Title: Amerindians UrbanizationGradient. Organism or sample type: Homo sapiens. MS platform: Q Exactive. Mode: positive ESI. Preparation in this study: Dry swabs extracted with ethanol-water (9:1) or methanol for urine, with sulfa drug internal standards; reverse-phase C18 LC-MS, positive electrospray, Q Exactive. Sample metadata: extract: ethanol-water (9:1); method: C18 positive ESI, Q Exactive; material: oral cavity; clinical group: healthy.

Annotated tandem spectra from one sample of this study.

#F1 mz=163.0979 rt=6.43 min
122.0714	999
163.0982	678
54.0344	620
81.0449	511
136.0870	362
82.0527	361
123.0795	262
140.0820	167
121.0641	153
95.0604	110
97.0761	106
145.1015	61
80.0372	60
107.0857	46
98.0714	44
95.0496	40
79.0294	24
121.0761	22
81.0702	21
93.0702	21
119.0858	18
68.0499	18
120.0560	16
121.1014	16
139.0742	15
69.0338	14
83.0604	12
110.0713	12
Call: Ion formula C8H11N4+; adduct and structure open.
Fragment ions: 163.0982 C8H11N4+ (precursor); 136.0870 C7H10N3+; 122.0714 C6H8N3+; 121.0641 C6H7N3+•; 98.0714 C4H8N3+; 97.0761 C5H9N2+; 95.0604 C5H7N2+; 81.0449 C4H5N2+; 54.0344 C3H4N+

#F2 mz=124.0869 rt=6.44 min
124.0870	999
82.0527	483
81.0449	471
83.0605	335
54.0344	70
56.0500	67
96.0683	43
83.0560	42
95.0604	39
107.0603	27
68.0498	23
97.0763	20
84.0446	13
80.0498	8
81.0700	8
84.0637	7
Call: Ion formula C6H10N3+; adduct and structure open.
Fragment ions: 124.0870 C6H10N3+ (precursor); 107.0603 C6H7N2+; 97.0763 C5H9N2+; 95.0604 C5H7N2+; 83.0605 C4H7N2+; 81.0449 C4H5N2+; 68.0498 C4H6N+; 56.0500 C3H6N+; 54.0344 C3H4N+

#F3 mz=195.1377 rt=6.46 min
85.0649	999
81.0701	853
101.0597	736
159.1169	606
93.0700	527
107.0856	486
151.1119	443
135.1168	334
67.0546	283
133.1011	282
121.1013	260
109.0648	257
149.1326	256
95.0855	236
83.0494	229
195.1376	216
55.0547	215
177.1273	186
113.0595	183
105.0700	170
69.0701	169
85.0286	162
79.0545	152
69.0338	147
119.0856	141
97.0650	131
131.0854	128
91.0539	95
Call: Ion formula C12H19O2+; adduct and structure open.
Fragment ions: 195.1376 C12H19O2+ (precursor); 177.1273 C12H17O+; 159.1169 C12H15+; 149.1326 C11H17+; 135.1168 C10H15+; 131.0854 C10H11+; 119.0856 C9H11+; 113.0595 C6H9O2+; 109.0648 C7H9O+; 107.0856 C8H11+; 105.0700 C8H9+; 101.0597 C5H9O2+; 97.0650 C6H9O+; 95.0855 C7H11+; 93.0700 C7H9+; 91.0539 C7H7+; 85.0649 C5H9O+; 85.0286 C4H5O2+; 83.0494 C5H7O+; 81.0701 C6H9+; 79.0545 C6H7+; 69.0701 C5H9+; 69.0338 C4H5O+; 67.0546 C5H7+; 55.0547 C4H7+

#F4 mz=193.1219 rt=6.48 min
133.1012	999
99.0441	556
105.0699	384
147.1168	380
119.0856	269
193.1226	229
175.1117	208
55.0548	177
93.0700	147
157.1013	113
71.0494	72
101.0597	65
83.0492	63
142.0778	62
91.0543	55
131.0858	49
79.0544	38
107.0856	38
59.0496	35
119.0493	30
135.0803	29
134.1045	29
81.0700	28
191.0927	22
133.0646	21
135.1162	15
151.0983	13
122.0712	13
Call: Ion formula C12H17O2+; adduct and structure open.
Fragment ions: 193.1226 C12H17O2+ (precursor); 175.1117 C12H15O+; 157.1013 C12H13+; 147.1168 C11H15+; 131.0858 C10H11+; 119.0856 C9H11+; 105.0699 C8H9+; 101.0597 C5H9O2+; 99.0441 C5H7O2+; 93.0700 C7H9+; 91.0543 C7H7+; 83.0492 C5H7O+; 71.0494 C4H7O+; 55.0548 C4H7+

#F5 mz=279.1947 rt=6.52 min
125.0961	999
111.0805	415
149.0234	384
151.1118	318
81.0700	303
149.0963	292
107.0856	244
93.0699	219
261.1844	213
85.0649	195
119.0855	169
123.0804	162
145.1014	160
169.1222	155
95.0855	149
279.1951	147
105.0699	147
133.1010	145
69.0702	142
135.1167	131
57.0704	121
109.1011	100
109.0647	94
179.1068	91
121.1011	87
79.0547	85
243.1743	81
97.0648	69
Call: Ion formula C17H27O3+; adduct and structure open.
Fragment ions: 279.1951 C17H27O3+ (precursor); 261.1844 C17H25O2+; 243.1743 C17H23O+; 179.1068 C11H15O2+; 169.1222 C10H17O2+; 145.1014 C11H13+; 135.1167 C10H15+; 119.0855 C9H11+; 111.0805 C7H11O+; 109.1011 C8H13+; 109.0647 C7H9O+; 107.0856 C8H11+; 105.0699 C8H9+; 97.0648 C6H9O+; 95.0855 C7H11+; 93.0699 C7H9+; 85.0649 C5H9O+; 81.0700 C6H9+; 79.0547 C6H7+; 69.0702 C5H9+; 57.0704 C4H9+

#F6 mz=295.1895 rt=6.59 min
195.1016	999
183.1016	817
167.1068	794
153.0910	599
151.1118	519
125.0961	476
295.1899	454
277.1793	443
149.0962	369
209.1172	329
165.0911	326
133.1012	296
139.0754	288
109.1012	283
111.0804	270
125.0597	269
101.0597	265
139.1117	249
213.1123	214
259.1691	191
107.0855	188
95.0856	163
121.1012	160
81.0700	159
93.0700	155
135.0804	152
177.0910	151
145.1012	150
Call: Ion formula C17H27O4+; adduct and structure open.
Fragment ions: 295.1899 C17H27O4+ (precursor); 277.1793 C17H25O3+; 259.1691 C17H23O2+; 213.1123 C11H17O4+; 209.1172 C12H17O3+; 195.1016 C11H15O3+; 183.1016 C10H15O3+; 177.0910 C11H13O2+; 167.1068 C10H15O2+; 165.0911 C10H13O2+; 145.1012 C11H13+; 139.1117 C9H15O+; 139.0754 C8H11O2+; 125.0597 C7H9O2+; 111.0804 C7H11O+; 109.1012 C8H13+; 107.0855 C8H11+; 101.0597 C5H9O2+; 95.0856 C7H11+; 93.0700 C7H9+; 81.0700 C6H9+

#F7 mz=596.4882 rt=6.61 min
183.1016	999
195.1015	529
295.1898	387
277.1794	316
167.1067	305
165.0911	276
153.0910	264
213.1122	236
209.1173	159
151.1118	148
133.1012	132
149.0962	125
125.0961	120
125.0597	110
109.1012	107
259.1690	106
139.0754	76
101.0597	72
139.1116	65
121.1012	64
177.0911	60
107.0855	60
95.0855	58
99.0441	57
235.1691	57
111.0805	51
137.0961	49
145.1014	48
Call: Likely formula C35H62O6 ([M+NH4]+, ion C35H66NO6+).
Fragment ions: 295.1898 C17H27O4+; 277.1794 C17H25O3+; 259.1690 C17H23O2+; 235.1691 C15H23O2+; 213.1122 C11H17O4+; 209.1173 C12H17O3+; 195.1015 C11H15O3+; 183.1016 C10H15O3+; 177.0911 C11H13O2+; 167.1067 C10H15O2+; 165.0911 C10H13O2+; 145.1014 C11H13+; 139.1116 C9H15O+; 139.0754 C8H11O2+; 137.0961 C9H13O+; 125.0597 C7H9O2+; 111.0805 C7H11O+; 109.1012 C8H13+; 107.0855 C8H11+; 101.0597 C5H9O2+; 99.0441 C5H7O2+; 95.0855 C7H11+

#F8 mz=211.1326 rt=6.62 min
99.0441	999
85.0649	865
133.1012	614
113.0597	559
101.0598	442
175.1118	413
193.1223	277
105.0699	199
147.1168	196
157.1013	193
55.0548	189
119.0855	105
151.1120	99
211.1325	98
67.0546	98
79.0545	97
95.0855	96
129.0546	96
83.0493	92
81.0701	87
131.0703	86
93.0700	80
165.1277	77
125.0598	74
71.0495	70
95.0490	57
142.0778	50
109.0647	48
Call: Ion formula C12H19O3+; adduct and structure open.
Fragment ions: 211.1325 C12H19O3+ (precursor); 193.1223 C12H17O2+; 175.1118 C12H15O+; 165.1277 C11H17O+; 157.1013 C12H13+; 147.1168 C11H15+; 131.0703 C6H11O3+; 129.0546 C6H9O3+; 125.0598 C7H9O2+; 119.0855 C9H11+; 113.0597 C6H9O2+; 109.0647 C7H9O+; 105.0699 C8H9+; 101.0598 C5H9O2+; 99.0441 C5H7O2+; 95.0855 C7H11+; 95.0490 C6H7O+; 93.0700 C7H9+; 85.0649 C5H9O+; 83.0493 C5H7O+; 81.0701 C6H9+; 79.0545 C6H7+; 71.0495 C4H7O+; 67.0546 C5H7+; 55.0548 C4H7+

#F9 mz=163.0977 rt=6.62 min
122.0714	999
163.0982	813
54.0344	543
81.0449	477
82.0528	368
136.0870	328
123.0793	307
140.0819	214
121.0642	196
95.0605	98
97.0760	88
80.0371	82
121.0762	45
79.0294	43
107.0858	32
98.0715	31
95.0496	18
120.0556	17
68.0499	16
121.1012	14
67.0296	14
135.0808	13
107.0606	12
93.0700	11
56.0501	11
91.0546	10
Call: Ion formula C8H11N4+; adduct and structure open.
Fragment ions: 163.0982 C8H11N4+ (precursor); 136.0870 C7H10N3+; 122.0714 C6H8N3+; 121.0762 C7H9N2+; 121.0642 C6H7N3+•; 97.0760 C5H9N2+; 95.0605 C5H7N2+; 81.0449 C4H5N2+; 79.0294 C4H3N2+; 54.0344 C3H4N+

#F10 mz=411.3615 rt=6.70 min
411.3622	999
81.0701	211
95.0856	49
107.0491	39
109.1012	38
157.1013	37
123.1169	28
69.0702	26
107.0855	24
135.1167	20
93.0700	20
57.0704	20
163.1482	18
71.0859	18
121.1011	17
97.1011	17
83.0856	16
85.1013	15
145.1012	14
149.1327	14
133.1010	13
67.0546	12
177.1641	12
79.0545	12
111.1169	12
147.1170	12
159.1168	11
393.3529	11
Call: Ion formula C29H47O+; adduct and structure open. Likely class: Steroids and steroid derivatives.
Fragment ions: 411.3622 C29H47O+ (precursor); 393.3529 C29H45+; 177.1641 C13H21+; 163.1482 C12H19+; 159.1168 C12H15+; 157.1013 C12H13+; 149.1327 C11H17+; 147.1170 C11H15+; 145.1012 C11H13+; 135.1167 C10H15+; 123.1169 C9H15+; 111.1169 C8H15+; 109.1012 C8H13+; 107.0855 C8H11+; 107.0491 C7H7O+; 97.1011 C7H13+; 95.0856 C7H11+; 93.0700 C7H9+; 85.1013 C6H13+; 83.0856 C6H11+; 81.0701 C6H9+; 79.0545 C6H7+; 71.0859 C5H11+; 69.0702 C5H9+; 67.0546 C5H7+; 57.0704 C4H9+

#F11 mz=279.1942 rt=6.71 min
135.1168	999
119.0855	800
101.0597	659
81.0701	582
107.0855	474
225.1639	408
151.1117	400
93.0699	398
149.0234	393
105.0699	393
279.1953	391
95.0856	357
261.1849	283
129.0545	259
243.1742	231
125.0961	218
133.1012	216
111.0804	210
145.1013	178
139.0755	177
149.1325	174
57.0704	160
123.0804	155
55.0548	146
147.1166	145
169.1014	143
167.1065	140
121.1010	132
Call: Ion formula C17H27O3+; adduct and structure open.
Fragment ions: 279.1953 C17H27O3+ (precursor); 261.1849 C17H25O2+; 243.1742 C17H23O+; 225.1639 C17H21+; 167.1065 C10H15O2+; 149.1325 C11H17+; 147.1166 C11H15+; 145.1013 C11H13+; 139.0755 C8H11O2+; 135.1168 C10H15+; 129.0545 C6H9O3+; 119.0855 C9H11+; 111.0804 C7H11O+; 107.0855 C8H11+; 105.0699 C8H9+; 101.0597 C5H9O2+; 95.0856 C7H11+; 93.0699 C7H9+; 81.0701 C6H9+; 57.0704 C4H9+; 55.0548 C4H7+

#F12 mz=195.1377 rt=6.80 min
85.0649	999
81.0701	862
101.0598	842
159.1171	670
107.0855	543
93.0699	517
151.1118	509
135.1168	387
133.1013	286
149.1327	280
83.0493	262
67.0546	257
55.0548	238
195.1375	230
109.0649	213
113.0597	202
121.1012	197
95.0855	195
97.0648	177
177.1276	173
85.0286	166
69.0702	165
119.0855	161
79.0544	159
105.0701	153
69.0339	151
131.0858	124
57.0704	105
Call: Ion formula C12H19O2+; adduct and structure open.
Fragment ions: 195.1375 C12H19O2+ (precursor); 177.1276 C12H17O+; 159.1171 C12H15+; 149.1327 C11H17+; 135.1168 C10H15+; 131.0858 C10H11+; 119.0855 C9H11+; 113.0597 C6H9O2+; 109.0649 C7H9O+; 107.0855 C8H11+; 105.0701 C8H9+; 101.0598 C5H9O2+; 97.0648 C6H9O+; 95.0855 C7H11+; 93.0699 C7H9+; 85.0649 C5H9O+; 85.0286 C4H5O2+; 83.0493 C5H7O+; 81.0701 C6H9+; 79.0544 C6H7+; 69.0702 C5H9+; 69.0339 C4H5O+; 67.0546 C5H7+; 57.0704 C4H9+; 55.0548 C4H7+

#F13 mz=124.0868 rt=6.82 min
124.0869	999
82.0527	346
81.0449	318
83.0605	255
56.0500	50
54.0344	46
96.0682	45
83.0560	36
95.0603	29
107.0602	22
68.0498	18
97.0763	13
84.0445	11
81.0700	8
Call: Ion formula C6H10N3+; adduct and structure open.
Fragment ions: 124.0869 C6H10N3+ (precursor); 107.0602 C6H7N2+; 95.0603 C5H7N2+; 83.0605 C4H7N2+; 81.0449 C4H5N2+; 68.0498 C4H6N+; 56.0500 C3H6N+; 54.0344 C3H4N+

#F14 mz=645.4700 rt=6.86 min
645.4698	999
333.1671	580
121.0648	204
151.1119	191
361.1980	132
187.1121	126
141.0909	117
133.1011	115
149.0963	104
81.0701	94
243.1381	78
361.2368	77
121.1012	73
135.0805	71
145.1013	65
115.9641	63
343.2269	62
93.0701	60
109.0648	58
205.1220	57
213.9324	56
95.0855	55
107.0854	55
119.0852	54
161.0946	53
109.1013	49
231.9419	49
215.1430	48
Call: Likely formula C37H66O7 ([M+Na]+, ion C37H66NaO7+). Likely class: Fatty Acyls.
Fragment ions: 645.4698 C37H66NaO7+ (precursor); 361.1980 C19H30NaO5+; 343.2269 C22H31O3+; 333.1671 C17H26NaO5+; 243.1381 C16H19O2+; 215.1430 C15H19O+; 205.1220 C13H17O2+; 187.1121 C13H15O+; 161.0946 C9H14NaO+; 145.1013 C11H13+; 141.0909 C8H13O2+; 121.0648 C8H9O+; 119.0852 C9H11+; 109.1013 C8H13+; 109.0648 C7H9O+; 107.0854 C8H11+; 95.0855 C7H11+; 93.0701 C7H9+; 81.0701 C6H9+

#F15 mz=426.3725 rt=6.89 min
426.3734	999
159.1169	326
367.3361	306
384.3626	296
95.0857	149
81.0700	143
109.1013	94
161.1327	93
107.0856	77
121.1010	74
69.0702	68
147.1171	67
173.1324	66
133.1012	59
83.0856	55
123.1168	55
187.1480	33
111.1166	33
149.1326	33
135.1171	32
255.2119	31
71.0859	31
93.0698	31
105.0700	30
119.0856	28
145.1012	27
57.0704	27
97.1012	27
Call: Best ion formula, uncertain: C29H48NO+. Likely class: Steroids and steroid derivatives.
Possible structures (probability): CC(=O)NC1CCC2(C)C(=CC=C3C2CCC2(C)C3CCC2C(C)CCCC(C)C)C1 as [M+H]+: 7%; CC(=O)NC1CC2C3CCC(C(C)CCCC(C)C)C3(C)CCC2C2(C)CCC(O)CC12O as [M+H-2H2O]+: 4%; not listed: 89%
Fragment ions: 426.3734 C29H48NO+ (precursor); 384.3626 C27H46N+; 367.3361 C27H43+; 255.2119 C19H27+; 187.1480 C14H19+; 173.1324 C13H17+; 161.1327 C12H17+; 159.1169 C12H15+; 149.1326 C11H17+; 147.1171 C11H15+; 145.1012 C11H13+; 135.1171 C10H15+; 123.1168 C9H15+; 119.0856 C9H11+; 111.1166 C8H15+; 109.1013 C8H13+; 107.0856 C8H11+; 105.0700 C8H9+; 97.1012 C7H13+; 95.0857 C7H11+; 93.0698 C7H9+; 83.0856 C6H11+; 81.0700 C6H9+; 71.0859 C5H11+; 69.0702 C5H9+; 57.0704 C4H9+

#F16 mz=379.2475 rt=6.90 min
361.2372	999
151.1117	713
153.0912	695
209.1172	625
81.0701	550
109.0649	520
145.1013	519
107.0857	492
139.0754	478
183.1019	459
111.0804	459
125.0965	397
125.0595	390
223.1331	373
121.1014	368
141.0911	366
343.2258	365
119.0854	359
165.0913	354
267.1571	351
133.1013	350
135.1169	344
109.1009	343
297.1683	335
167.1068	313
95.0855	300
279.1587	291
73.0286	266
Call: Best ion formula, uncertain: C22H35O5+.
Fragment ions: 361.2372 C22H33O4+; 343.2258 C22H31O3+; 297.1683 C16H25O5+; 279.1587 C16H23O4+; 223.1331 C13H19O3+; 209.1172 C12H17O3+; 183.1019 C10H15O3+; 167.1068 C10H15O2+; 165.0913 C10H13O2+; 145.1013 C11H13+; 141.0911 C8H13O2+; 139.0754 C8H11O2+; 135.1169 C10H15+; 125.0595 C7H9O2+; 119.0854 C9H11+; 111.0804 C7H11O+; 109.1009 C8H13+; 109.0649 C7H9O+; 107.0857 C8H11+; 95.0855 C7H11+; 81.0701 C6H9+; 73.0286 C3H5O2+

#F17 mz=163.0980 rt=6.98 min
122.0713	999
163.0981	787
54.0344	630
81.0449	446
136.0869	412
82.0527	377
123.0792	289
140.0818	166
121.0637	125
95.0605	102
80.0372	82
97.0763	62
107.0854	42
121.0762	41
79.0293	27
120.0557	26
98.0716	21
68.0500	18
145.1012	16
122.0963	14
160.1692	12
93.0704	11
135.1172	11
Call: Ion formula C8H11N4+; adduct and structure open.
Fragment ions: 163.0981 C8H11N4+ (precursor); 136.0869 C7H10N3+; 122.0713 C6H8N3+; 121.0762 C7H9N2+; 121.0637 C6H7N3+•; 97.0763 C5H9N2+; 95.0605 C5H7N2+; 81.0449 C4H5N2+; 54.0344 C3H4N+

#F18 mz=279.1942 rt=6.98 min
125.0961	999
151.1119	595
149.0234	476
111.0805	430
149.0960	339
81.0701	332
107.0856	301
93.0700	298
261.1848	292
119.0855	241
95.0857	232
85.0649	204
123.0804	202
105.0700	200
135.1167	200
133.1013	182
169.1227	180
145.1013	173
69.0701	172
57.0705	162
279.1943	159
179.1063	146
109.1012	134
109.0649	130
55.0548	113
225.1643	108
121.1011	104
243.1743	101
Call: Ion formula C17H27O3+; adduct and structure open.
Fragment ions: 279.1943 C17H27O3+ (precursor); 261.1848 C17H25O2+; 243.1743 C17H23O+; 225.1643 C17H21+; 179.1063 C11H15O2+; 169.1227 C10H17O2+; 145.1013 C11H13+; 135.1167 C10H15+; 119.0855 C9H11+; 111.0805 C7H11O+; 109.1012 C8H13+; 109.0649 C7H9O+; 107.0856 C8H11+; 105.0700 C8H9+; 95.0857 C7H11+; 93.0700 C7H9+; 85.0649 C5H9O+; 81.0701 C6H9+; 69.0701 C5H9+; 57.0705 C4H9+; 55.0548 C4H7+

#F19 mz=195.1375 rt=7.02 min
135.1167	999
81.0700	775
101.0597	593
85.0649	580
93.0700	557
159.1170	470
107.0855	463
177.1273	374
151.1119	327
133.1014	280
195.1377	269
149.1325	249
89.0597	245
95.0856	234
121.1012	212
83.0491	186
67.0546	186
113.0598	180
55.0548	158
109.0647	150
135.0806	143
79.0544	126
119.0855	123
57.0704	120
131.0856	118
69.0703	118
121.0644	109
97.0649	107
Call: Ion formula C12H19O2+; adduct and structure open.
Fragment ions: 195.1377 C12H19O2+ (precursor); 177.1273 C12H17O+; 159.1170 C12H15+; 149.1325 C11H17+; 135.1167 C10H15+; 131.0856 C10H11+; 121.0644 C8H9O+; 119.0855 C9H11+; 113.0598 C6H9O2+; 109.0647 C7H9O+; 107.0855 C8H11+; 101.0597 C5H9O2+; 97.0649 C6H9O+; 95.0856 C7H11+; 93.0700 C7H9+; 85.0649 C5H9O+; 83.0491 C5H7O+; 81.0700 C6H9+; 79.0544 C6H7+; 69.0703 C5H9+; 67.0546 C5H7+; 57.0704 C4H9+; 55.0548 C4H7+

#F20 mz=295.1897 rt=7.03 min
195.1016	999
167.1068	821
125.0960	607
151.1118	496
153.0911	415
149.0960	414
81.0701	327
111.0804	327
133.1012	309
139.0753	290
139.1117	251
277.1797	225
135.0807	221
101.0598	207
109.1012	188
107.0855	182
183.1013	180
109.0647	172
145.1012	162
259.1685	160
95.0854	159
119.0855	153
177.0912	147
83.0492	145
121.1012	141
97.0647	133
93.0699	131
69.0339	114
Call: Ion formula C17H27O4+; adduct and structure open.
Fragment ions: 277.1797 C17H25O3+; 259.1685 C17H23O2+; 195.1016 C11H15O3+; 183.1013 C10H15O3+; 177.0912 C11H13O2+; 167.1068 C10H15O2+; 145.1012 C11H13+; 139.1117 C9H15O+; 139.0753 C8H11O2+; 119.0855 C9H11+; 111.0804 C7H11O+; 109.1012 C8H13+; 109.0647 C7H9O+; 107.0855 C8H11+; 101.0598 C5H9O2+; 97.0647 C6H9O+; 95.0854 C7H11+; 93.0699 C7H9+; 83.0492 C5H7O+; 81.0701 C6H9+; 69.0339 C4H5O+
